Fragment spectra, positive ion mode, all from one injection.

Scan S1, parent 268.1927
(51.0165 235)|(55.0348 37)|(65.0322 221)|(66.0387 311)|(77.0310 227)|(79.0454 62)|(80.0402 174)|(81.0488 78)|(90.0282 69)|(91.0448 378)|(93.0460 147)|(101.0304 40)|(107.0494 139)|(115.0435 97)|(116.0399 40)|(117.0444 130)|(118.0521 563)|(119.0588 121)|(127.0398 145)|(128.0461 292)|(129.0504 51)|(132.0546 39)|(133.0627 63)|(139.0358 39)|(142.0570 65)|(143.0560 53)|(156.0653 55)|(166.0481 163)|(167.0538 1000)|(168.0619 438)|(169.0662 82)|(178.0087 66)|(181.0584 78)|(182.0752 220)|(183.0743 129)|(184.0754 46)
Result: Unknown. It comes off at 1.9 min.

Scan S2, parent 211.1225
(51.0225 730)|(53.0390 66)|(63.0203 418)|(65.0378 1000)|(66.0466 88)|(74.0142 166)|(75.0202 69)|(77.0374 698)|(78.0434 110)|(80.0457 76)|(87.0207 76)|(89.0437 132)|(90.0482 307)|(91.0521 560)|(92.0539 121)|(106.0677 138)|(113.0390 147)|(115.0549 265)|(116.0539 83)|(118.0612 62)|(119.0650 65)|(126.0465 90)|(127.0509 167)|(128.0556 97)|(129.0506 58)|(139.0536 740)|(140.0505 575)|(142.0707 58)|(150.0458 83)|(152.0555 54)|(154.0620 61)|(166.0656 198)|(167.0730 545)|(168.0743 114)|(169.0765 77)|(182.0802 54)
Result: C14H15N2+; most likely C14H14N2 as [M+H]+. No structure assigned. Estimated probability 0.87. It comes off at 1.9 min.
Candidates for C14H14N2 [M+H]+, with the chance of each: N,N-diphenylaziridin-1-amine, c1ccc(N(c2ccccc2)N2CC2)cc1 7% | 2-ethenyl-1,1-diphenylhydrazine, C=CNN(c1ccccc1)c1ccccc1 5% | not listed 88%
Peak assignments: 166.0656 C12H8N+ | 140.0505 C10H6N+ | 139.0536 C11H7+ | 115.0549 C9H7+ | 113.0390 C9H5+ | 77.0374 C6H5+ | 65.0378 C5H5+ | 53.0390 C4H5+ | 51.0225 C4H3+

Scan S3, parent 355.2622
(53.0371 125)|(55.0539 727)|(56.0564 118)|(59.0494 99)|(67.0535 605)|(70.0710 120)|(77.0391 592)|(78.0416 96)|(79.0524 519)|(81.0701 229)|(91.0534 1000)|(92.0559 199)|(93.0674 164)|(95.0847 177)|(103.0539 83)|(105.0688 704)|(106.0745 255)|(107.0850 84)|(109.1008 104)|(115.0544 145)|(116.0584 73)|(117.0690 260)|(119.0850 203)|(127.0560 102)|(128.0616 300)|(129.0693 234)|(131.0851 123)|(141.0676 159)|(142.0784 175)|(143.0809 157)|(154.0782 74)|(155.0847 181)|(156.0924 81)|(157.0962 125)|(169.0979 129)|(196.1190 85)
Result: Composition C24H35O2+; not identified further. Another ion of the same compound would help confirm this. Estimated probability 0.94. It comes off at 1.9 min.
Peak assignments: 155.0847 C12H11+ | 131.0851 C10H11+ | 129.0693 C10H9+ | 119.0850 C9H11+ | 117.0690 C9H9+ | 115.0544 C9H7+ | 109.1008 C8H13+ | 107.0850 C8H11+ | 105.0688 C8H9+ | 103.0539 C8H7+ | 95.0847 C7H11+ | 91.0534 C7H7+ | 81.0701 C6H9+ | 79.0524 C6H7+ | 77.0391 C6H5+ | 67.0535 C5H7+ | 59.0494 C3H7O+ | 55.0539 C4H7+ | 53.0371 C4H5+

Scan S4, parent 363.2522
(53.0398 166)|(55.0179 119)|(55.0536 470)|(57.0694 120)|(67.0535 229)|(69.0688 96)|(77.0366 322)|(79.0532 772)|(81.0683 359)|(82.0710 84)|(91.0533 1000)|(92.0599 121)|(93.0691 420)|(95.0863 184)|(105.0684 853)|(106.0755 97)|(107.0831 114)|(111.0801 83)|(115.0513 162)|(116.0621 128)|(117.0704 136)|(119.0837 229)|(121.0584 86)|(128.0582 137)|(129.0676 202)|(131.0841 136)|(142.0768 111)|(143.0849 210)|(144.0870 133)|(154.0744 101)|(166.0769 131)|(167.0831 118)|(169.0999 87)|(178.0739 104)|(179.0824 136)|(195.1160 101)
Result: C22H35O4+; most likely C22H34O4 as [M+H]+. No structure assigned. Estimated probability 0.91. It comes off at 1.6 min.
Peak assignments: 195.1160 C15H15+ | 169.0999 C13H13+ | 143.0849 C11H11+ | 131.0841 C10H11+ | 119.0837 C9H11+ | 117.0704 C9H9+ | 111.0801 C7H11O+ | 105.0684 C8H9+ | 95.0863 C7H11+ | 93.0691 C7H9+ | 91.0533 C7H7+ | 81.0683 C6H9+ | 79.0532 C6H7+ | 69.0688 C5H9+ | 67.0535 C5H7+ | 57.0694 C4H9+ | 55.0536 C4H7+ | 55.0179 C3H3O+ | 53.0398 C4H5+

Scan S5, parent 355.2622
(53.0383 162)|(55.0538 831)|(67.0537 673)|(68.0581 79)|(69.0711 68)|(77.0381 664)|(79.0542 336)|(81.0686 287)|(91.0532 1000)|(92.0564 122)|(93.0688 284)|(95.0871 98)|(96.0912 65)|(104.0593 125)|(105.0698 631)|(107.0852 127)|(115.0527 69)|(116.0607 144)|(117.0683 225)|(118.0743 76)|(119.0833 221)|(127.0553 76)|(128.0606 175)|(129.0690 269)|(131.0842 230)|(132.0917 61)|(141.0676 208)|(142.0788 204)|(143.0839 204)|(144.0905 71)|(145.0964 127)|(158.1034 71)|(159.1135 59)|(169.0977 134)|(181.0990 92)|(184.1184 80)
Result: Composition C24H35O2+; not identified further. Another ion of the same compound would help confirm this. Estimated probability 0.92. It comes off at 1.9 min.
Peak assignments: 181.0990 C14H13+ | 143.0839 C11H11+ | 131.0842 C10H11+ | 129.0690 C10H9+ | 127.0553 C10H7+ | 117.0683 C9H9+ | 115.0527 C9H7+ | 107.0852 C8H11+ | 105.0698 C8H9+ | 93.0688 C7H9+ | 91.0532 C7H7+ | 81.0686 C6H9+ | 79.0542 C6H7+ | 77.0381 C6H5+ | 69.0711 C5H9+ | 67.0537 C5H7+ | 55.0538 C4H7+ | 53.0383 C4H5+

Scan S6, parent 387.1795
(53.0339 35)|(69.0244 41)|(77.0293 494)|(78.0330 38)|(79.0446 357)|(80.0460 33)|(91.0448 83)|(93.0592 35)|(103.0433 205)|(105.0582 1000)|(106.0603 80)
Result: No annotation. It comes off at 2.0 min.

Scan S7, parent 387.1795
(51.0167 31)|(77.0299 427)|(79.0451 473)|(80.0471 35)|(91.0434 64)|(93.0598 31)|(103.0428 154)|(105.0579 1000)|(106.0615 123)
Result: Unassigned. It comes off at 2.0 min.

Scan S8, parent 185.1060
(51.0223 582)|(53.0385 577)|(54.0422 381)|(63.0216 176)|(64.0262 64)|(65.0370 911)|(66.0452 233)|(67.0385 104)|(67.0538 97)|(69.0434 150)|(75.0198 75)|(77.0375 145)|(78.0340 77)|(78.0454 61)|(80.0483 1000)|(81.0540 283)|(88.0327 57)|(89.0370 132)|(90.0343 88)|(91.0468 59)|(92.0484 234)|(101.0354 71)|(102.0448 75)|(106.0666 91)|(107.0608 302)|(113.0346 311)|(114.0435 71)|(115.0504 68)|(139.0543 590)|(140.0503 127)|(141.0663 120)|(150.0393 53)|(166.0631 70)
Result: C12H13N2+; most likely C12H12N2 as [M+H]+. No structure assigned. Estimated probability 0.98. It comes off at 1.9 min.
Peak assignments: 140.0503 C10H6N+ | 139.0543 C11H7+ | 107.0608 C6H7N2+ | 92.0484 C6H6N+ | 90.0343 C6H4N+ | 89.0370 C7H5+ | 80.0483 C5H6N+ | 78.0340 C5H4N+ | 77.0375 C6H5+ | 69.0434 C3H5N2+ | 67.0538 C5H7+ | 65.0370 C5H5+ | 63.0216 C5H3+ | 53.0385 C4H5+ | 51.0223 C4H3+

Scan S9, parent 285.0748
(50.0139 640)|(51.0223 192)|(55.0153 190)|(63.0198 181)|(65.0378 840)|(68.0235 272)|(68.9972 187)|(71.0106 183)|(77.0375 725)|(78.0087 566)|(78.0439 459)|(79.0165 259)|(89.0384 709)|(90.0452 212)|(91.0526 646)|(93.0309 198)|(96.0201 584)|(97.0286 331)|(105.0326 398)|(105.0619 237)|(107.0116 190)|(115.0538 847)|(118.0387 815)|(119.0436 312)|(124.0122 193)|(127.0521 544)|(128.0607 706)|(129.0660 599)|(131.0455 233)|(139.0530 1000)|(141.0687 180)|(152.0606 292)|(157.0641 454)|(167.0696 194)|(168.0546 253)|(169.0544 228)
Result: C16H13O5+; most likely C16H12O5 as [M+H]+. No structure assigned. Estimated probability 0.98. It comes off at 1.5 min.
Candidates for C16H12O5 [M+H]+, with the chance of each: Glycitein, COc1cc2c(=O)c(-c3ccc(O)cc3)coc2cc1O 27% | not listed 73%
Peak assignments: 157.0641 C11H9O+ | 141.0687 C11H9+ | 139.0530 C11H7+ | 115.0538 C9H7+ | 105.0326 C7H5O+ | 97.0286 C5H5O2+ | 91.0526 C7H7+ | 89.0384 C7H5+ | 79.0165 C5H3O+ | 77.0375 C6H5+ | 68.9972 C3HO2+ | 65.0378 C5H5+ | 51.0223 C4H3+

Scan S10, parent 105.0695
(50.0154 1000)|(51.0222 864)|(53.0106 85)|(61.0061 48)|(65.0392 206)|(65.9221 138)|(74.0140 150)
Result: Composition C8H9+; not identified further. Estimated probability 1.00. It comes off at 1.5 min.
Peak assignments: 65.0392 C5H5+ | 51.0222 C4H3+

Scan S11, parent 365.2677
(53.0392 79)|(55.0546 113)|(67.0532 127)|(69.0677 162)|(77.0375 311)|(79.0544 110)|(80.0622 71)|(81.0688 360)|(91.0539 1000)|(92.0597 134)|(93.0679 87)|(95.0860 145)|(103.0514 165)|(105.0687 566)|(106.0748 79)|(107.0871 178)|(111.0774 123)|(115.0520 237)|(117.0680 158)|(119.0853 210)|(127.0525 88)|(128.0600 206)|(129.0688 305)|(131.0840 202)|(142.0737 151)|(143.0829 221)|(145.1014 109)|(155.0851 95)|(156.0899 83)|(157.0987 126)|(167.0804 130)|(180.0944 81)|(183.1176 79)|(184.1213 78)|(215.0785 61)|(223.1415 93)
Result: C22H37O4+; most likely C22H36O4 as [M+H]+. No structure assigned. Estimated probability 0.93. It comes off at 1.7 min.
Peak assignments: 183.1176 C14H15+ | 155.0851 C12H11+ | 145.1014 C11H13+ | 131.0840 C10H11+ | 129.0688 C10H9+ | 127.0525 C10H7+ | 119.0853 C9H11+ | 117.0680 C9H9+ | 105.0687 C8H9+ | 95.0860 C7H11+ | 93.0679 C7H9+ | 91.0539 C7H7+ | 81.0688 C6H9+ | 79.0544 C6H7+ | 77.0375 C6H5+ | 67.0532 C5H7+ | 55.0546 C4H7+ | 53.0392 C4H5+

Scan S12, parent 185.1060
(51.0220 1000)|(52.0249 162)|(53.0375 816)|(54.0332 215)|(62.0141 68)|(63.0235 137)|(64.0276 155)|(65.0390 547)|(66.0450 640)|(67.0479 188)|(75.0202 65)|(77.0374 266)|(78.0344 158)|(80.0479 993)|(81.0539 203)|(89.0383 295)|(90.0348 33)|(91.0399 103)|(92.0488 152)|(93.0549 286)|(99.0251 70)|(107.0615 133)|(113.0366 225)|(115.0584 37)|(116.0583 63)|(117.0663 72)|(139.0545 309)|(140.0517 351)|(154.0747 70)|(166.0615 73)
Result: C12H13N2+; most likely C12H12N2 as [M+H]+. No structure assigned. Estimated probability 0.99. It comes off at 1.9 min.
Candidates for C12H12N2 [M+H]+, with the chance of each: N-Phenyl-1,4-benzenediamine, Nc1ccc(Nc2ccccc2)cc1 21% | 2-N-phenylbenzene-1,2-diamine, Nc1ccccc1Nc1ccccc1 4% | not listed 75%
Peak assignments: 139.0545 C11H7+ | 113.0366 C9H5+ | 107.0615 C6H7N2+ | 92.0488 C6H6N+ | 89.0383 C7H5+ | 80.0479 C5H6N+ | 78.0344 C5H4N+ | 77.0374 C6H5+ | 65.0390 C5H5+ | 63.0235 C5H3+ | 54.0332 C3H4N+ | 53.0375 C4H5+ | 51.0220 C4H3+

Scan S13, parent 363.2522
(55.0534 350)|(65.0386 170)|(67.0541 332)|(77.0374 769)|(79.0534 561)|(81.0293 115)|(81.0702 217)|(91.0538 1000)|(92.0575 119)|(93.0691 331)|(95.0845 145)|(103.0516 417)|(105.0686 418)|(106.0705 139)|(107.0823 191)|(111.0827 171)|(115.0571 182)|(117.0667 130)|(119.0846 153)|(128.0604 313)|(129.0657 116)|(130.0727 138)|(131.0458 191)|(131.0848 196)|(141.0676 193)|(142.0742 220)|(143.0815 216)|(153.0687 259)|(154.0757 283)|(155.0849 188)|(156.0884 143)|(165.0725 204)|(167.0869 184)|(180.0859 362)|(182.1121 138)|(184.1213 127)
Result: C22H35O4+; most likely C22H34O4 as [M+H]+. No structure assigned. Estimated probability 0.91. It comes off at 1.6 min.
Peak assignments: 155.0849 C12H11+ | 153.0687 C12H9+ | 131.0848 C10H11+ | 119.0846 C9H11+ | 105.0686 C8H9+ | 95.0845 C7H11+ | 93.0691 C7H9+ | 91.0538 C7H7+ | 81.0702 C6H9+ | 79.0534 C6H7+ | 77.0374 C6H5+ | 67.0541 C5H7+ | 65.0386 C5H5+ | 55.0534 C4H7+

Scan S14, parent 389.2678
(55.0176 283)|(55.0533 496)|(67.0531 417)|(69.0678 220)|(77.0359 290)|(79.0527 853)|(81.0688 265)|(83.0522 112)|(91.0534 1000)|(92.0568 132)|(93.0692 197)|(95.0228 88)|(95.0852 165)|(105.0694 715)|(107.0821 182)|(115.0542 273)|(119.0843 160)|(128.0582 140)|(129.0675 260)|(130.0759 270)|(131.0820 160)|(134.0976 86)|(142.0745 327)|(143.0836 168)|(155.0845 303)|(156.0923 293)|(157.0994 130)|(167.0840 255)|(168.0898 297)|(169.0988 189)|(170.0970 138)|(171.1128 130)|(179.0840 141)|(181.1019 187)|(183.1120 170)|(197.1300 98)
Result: Best ion formula, uncertain: C24H37O4+. Estimated probability 0.86. It comes off at 1.8 min.
Candidates for C24H38O5 [M+H-H2O]+, with the chance of each: Alfaprostol, COC(=O)CCCC=CCC1C(O)CC(O)C1C#CC(O)CCC1CCCCC1 30% | not listed 70%
Peak assignments: 197.1300 C15H17+ | 181.1019 C14H13+ | 179.0840 C14H11+ | 167.0840 C13H11+ | 157.0994 C12H13+ | 155.0845 C12H11+ | 143.0836 C11H11+ | 119.0843 C9H11+ | 115.0542 C9H7+ | 105.0694 C8H9+ | 95.0852 C7H11+ | 93.0692 C7H9+ | 91.0534 C7H7+ | 81.0688 C6H9+ | 79.0527 C6H7+ | 67.0531 C5H7+ | 55.0533 C4H7+ | 55.0176 C3H3O+

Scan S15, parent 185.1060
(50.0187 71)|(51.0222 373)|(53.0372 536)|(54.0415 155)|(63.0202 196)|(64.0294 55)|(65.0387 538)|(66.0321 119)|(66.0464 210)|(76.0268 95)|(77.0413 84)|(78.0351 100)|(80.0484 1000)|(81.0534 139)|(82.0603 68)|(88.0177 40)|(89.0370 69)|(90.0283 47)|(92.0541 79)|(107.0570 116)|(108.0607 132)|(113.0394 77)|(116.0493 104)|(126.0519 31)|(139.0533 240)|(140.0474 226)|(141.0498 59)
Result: C12H13N2+; most likely C12H12N2 as [M+H]+. No structure assigned. Estimated probability 0.98. It comes off at 1.9 min.
Peak assignments: 140.0474 C10H6N+ | 139.0533 C11H7+ | 116.0493 C8H6N+ | 113.0394 C9H5+ | 89.0370 C7H5+ | 80.0484 C5H6N+ | 78.0351 C5H4N+ | 66.0321 C4H4N+ | 65.0387 C5H5+ | 53.0372 C4H5+ | 51.0222 C4H3+

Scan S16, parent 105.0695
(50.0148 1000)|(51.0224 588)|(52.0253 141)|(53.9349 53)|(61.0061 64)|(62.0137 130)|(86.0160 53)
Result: Composition C8H9+; not identified further. Estimated probability 1.00. It comes off at 1.5 min.
Peak assignments: 51.0224 C4H3+

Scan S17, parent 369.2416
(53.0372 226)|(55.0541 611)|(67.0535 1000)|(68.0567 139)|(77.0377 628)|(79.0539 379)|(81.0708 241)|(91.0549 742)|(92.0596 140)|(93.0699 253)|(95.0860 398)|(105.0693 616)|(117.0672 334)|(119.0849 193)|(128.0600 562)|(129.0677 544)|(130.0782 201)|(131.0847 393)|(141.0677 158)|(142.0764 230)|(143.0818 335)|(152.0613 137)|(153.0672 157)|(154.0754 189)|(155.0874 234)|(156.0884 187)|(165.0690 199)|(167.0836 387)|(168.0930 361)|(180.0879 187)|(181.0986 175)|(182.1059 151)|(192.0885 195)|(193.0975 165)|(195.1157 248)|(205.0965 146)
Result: Composition C24H33O3+; not identified further. Another ion of the same compound would help confirm this. Estimated probability 0.92. It comes off at 1.8 min.
Peak assignments: 195.1157 C15H15+ | 167.0836 C13H11+ | 165.0690 C13H9+ | 131.0847 C10H11+ | 119.0849 C9H11+ | 105.0693 C8H9+ | 95.0860 C7H11+ | 93.0699 C7H9+ | 91.0549 C7H7+ | 81.0708 C6H9+ | 79.0539 C6H7+ | 77.0377 C6H5+ | 67.0535 C5H7+ | 55.0541 C4H7+ | 53.0372 C4H5+

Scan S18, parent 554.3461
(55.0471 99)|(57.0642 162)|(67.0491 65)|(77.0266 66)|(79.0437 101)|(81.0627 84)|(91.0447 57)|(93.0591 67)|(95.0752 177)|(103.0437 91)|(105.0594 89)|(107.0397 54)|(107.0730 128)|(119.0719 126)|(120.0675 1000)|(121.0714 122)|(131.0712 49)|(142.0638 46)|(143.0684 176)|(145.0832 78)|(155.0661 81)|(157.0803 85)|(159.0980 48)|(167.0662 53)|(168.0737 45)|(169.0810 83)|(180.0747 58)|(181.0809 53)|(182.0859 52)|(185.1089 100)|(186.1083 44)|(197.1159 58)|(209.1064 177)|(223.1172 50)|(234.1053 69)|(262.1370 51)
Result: Unknown. It comes off at 1.9 min.

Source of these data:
Organism: Antarctic bacteria
Instrument: Agilent QTOF
Data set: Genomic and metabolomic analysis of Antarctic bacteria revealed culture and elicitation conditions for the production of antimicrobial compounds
